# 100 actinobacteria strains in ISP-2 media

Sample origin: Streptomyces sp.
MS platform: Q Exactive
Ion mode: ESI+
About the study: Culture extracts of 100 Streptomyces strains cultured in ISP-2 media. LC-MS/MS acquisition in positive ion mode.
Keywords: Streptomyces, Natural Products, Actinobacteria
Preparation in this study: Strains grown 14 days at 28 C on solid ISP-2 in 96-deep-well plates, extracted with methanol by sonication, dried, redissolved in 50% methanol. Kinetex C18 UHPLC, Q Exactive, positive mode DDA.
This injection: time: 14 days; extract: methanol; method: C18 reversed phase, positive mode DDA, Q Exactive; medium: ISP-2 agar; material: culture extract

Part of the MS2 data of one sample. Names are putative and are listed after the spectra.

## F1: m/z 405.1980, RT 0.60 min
strong (>30%): 100.076 [C5H10NO+] 117.102 [C5H13N2O+] 133.097 [C5H13N2O2+] 227.103 [C10H15N2O4+] 237.087 327.166 [C14H23N4O5+ (loss of C2H6O3)] 345.177 [C14H25N4O6+ (loss of C2H4O2)] 387.187 [C16H27N4O7+ (loss of H2O)]
medium (5-30%): 116.071 [C5H10NO2+] 193.061 [C9H9N2O3+] 243.098 [C10H15N2O5+] 245.113 [C10H17N2O5+] 272.124 [C11H18N3O5+] 309.155 312.155 [C14H22N3O5+ (loss of C2H7NO3)] 359.192 [C15H27N4O6+ (loss of CH2O2)] 369.177 [C16H25N4O6+ (loss of 2 H2O)] 388.190
## F2: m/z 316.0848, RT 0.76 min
strong (>30%): 138.022 [C3H8NO3S+] 179.070 [C10H11O3+]
medium (5-30%): 120.995 [C3H5O3S+] 147.044 [C9H7O2+] 180.074 211.042 [C10H11O3S+]
weak (<5%): 119.049 [C8H7O+]
## F3: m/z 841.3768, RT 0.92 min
strong (>30%): 403.182
medium (5-30%): 133.097 [C5H13N2O2+] 243.097 [C10H15N2O5+] 261.108 343.161 361.172 375.187 385.172 404.185 421.193
weak (<5%): 116.071 [C5H10NO2+] 193.061 [C9H9N2O3+]
## F4: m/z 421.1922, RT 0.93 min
strong (>30%): 133.097 [C5H13N2O2+] 193.061 [C9H9N2O3+] 243.097 [C10H15N2O5+] 343.161 [C14H23N4O6+ (loss of C2H6O3)] 361.172 [C14H25N4O7+ (loss of C2H4O2)] 403.182 [C16H27N4O8+ (loss of H2O)]
medium (5-30%): 116.071 [C5H10NO2+] 201.087 [C8H13N2O4+] 211.071 [C9H11N2O4+] 229.082 [C9H13N2O5+] 246.108 [C9H16N3O5+] 253.082 261.108 [C10H17N2O6+] 325.150 328.150 [C14H22N3O6+ (loss of C2H7NO3)] 367.161 375.187 385.171
## F5: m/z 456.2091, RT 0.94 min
strong (>30%): 203.102 [C8H15N2O4+]
medium (5-30%): 155.081 [C7H11N2O2+] 185.092 [C8H13N2O3+] 197.092 [C9H13N2O3+] 242.113 [C10H16N3O4+] 254.113 [C11H16N3O4+] 260.124 [C10H18N3O5+] 438.198 [C19H28N5O7+ (loss of H2O)]
weak (<5%): 127.087 [C6H11N2O+] 323.171
## F6: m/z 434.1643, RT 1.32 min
strong (>30%): 315.106 [C13H16N4NaO4+] 390.138 [C15H21N5NaO6+ (loss of C2H4O)]
medium (5-30%): 137.069 [C5H10N2NaO+] 179.090 [C6H12N4NaO+] 254.123 273.085 [C12H14N2NaO4+] 298.149 [C10H21N5NaO4+] 316.110 391.141 434.165 [C17H25N5NaO7+ precursor]
weak (<5%): 333.116 [C13H18N4NaO5+] 416.153 [C17H23N5NaO6+ (loss of H2O)]
## F7: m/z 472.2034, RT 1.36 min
strong (>30%): 148.060 [C5H10NO4+] 205.082 [C7H13N2O5+] 211.108 [C10H15N2O3+] 268.129 [C12H18N3O4+]
medium (5-30%): 102.055 [C4H8NO2+] 115.050 [C4H7N2O2+] 130.050 [C5H8NO3+] 170.045 [C7H8NO4+] 187.071 [C7H11N2O4+] 244.093 [C9H14N3O5+] 262.103 [C9H16N3O6+] 269.133 325.151 454.194 [C19H28N5O8+ (loss of H2O)]
weak (<5%): 212.111
## F8: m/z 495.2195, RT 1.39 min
strong (>30%): 359.204 [C14H27N6O5+] 495.220 [C21H31N6O8+ precursor]
medium (5-30%): 112.087 [C5H10N3+] 115.087 [C5H11N2O+] 240.146 [C10H18N5O2+] 251.103 276.098 [C13H14N3O4+] 293.124 359.135 [C17H19N4O5+] 376.161 [C17H22N5O5+] 394.172 [C17H24N5O6+] 433.219 [C20H29N6O5+ (loss of CH2O3)] 477.208 [C21H29N6O7+ (loss of H2O)]
weak (<5%): 212.150 [C9H18N5O+] 223.119 297.204 [C13H25N6O2+] 360.207 365.143 [C11H21N6O8+]
## F9: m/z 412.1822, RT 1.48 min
strong (>30%): 276.166 [C10H22N5O4+] 311.135 [C13H19N4O5+] 412.182 [C17H26N5O7+ precursor]
medium (5-30%): 175.119 [C6H15N4O2+] 251.102 [C12H15N2O4+] 276.098 [C13H14N3O4+] 293.124 [C13H17N4O4+]
weak (<5%): 112.087 [C5H10N3+] 115.087 [C5H11N2O+] 137.023 [C7H5O3+] 154.050 [C7H8NO3+] 248.103 [C12H14N3O3+] 259.140 [C10H19N4O4+] 277.170 312.138 350.182 [C16H24N5O4+ (loss of CH2O3)] 394.172 [C17H24N5O6+ (loss of H2O)]
## F10: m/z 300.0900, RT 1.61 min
strong (>30%): 179.070 [C10H11O3+]
medium (5-30%): 122.027 [C3H8NO2S+] 130.065 [C9H8N+] 133.086 [C6H13O3+] 147.044 [C9H7O2+] 180.074 211.042 [C10H11O3S+ (loss of C3H7NO2)] 284.103
## F11: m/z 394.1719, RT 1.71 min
strong (>30%): 258.156 [C10H20N5O3+] 293.124 [C13H17N4O4+] 394.172 [C17H24N5O6+ precursor]
medium (5-30%): 112.087 [C5H10N3+] 115.087 [C5H11N2O+] 137.023 [C7H5O3+] 154.050 [C7H8NO3+] 157.108 [C6H13N4O+] 241.129 [C10H17N4O3+] 248.103 [C12H14N3O3+] 251.103 [C12H15N2O4+] 276.098 [C13H14N3O4+] 294.128
weak (<5%): 114.103 [C5H12N3+] 232.108 [C12H14N3O2+] 233.092 [C12H13N2O3+] 259.160 265.129 [C12H17N4O3+]
## F12: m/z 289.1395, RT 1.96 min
strong (>30%): 130.065 [C9H8N+] 132.102 [C6H14NO2+] 158.045 [C6H8NO4+] 201.123 [C9H17N2O3+ (loss of C3H4O3)] 247.129 [C10H19N2O5+ (loss of C2H2O)]
medium (5-30%): 130.050 [C5H8NO3+] 131.068 155.118 [C8H15N2O+] 183.113 [C9H15N2O2+] 184.097 [C9H14NO3+] 225.123 [C11H17N2O3+ (loss of CH2O2 + H2O)] 243.134 [C11H19N2O4+ (loss of CH2O2)] 272.066
weak (<5%): 157.061 [C6H9N2O3+]

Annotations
F1 (405.1980): Likely formula C16H28N4O8 ([M+H]+, ion C16H29N4O8+). Class: Fatty Acyls.
Possible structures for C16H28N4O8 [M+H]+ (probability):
- CC(=O)NCCCNC(=O)CC(O)(CC(=O)NCCCN(O)C(C)=O)C(=O)O, p=47%
- not listed, p=53%
F2 (316.0848): Likely formula C13H17NO6S ([M+H]+, ion C13H18NO6S+). Estimated probability 0.90.
F3 (841.3768): The ion is C32H57N8O18+. Class: Fatty Acyls. Estimated probability 0.97.
F4 (421.1922): Formula C16H28N4O9, ion [M+H]+. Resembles Schizokinen (CC(=O)N(O)CCCNC(=O)CC(O)(CC(=O)NCCCN(O)C(C)=O)C(=O)O) but not peak for peak; possibly an isomer. Compound class: Fatty Acyls.
F5 (456.2091): Likely formula C19H29N5O8 ([M+H]+, ion C19H30N5O8+).
F6 (434.1643): Likely formula C17H25N5O7 ([M+Na]+, ion C17H25N5NaO7+). Class: Carboxylic acids and derivatives. Another ion of the same compound would help confirm this.
F7 (472.2034): Likely formula C19H29N5O9 ([M+H]+, ion C19H30N5O9+). Class: Polypeptides. Estimated probability 0.99.
F8 (495.2195): Likely formula C21H30N6O8 ([M+H]+, ion C21H31N6O8+). Class: Carboxylic acids and derivatives. Estimated probability 1.00.
F9 (412.1822): Likely formula C17H25N5O7 ([M+H]+, ion C17H26N5O7+). Class: Carboxylic acids and derivatives. Estimated probability 1.00.
Possible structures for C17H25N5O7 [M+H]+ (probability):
- Benarthin, CC(O)C(NC(=O)C(CCCNC(=N)N)NC(=O)c1cccc(O)c1O)C(=O)O, p=47%
- not listed, p=53%
F10 (300.0900): The ion is C13H18NO5S+. Class: Carboxylic acids and derivatives.
F11 (394.1719): Likely formula C17H23N5O6 ([M+H]+, ion C17H24N5O6+). Class: Carboxylic acids and derivatives. Estimated probability 0.96.
F12 (289.1395): Likely formula C12H20N2O6 ([M+H]+, ion C12H21N2O6+). Class: Carboxylic acids and derivatives. Estimated probability 0.99.
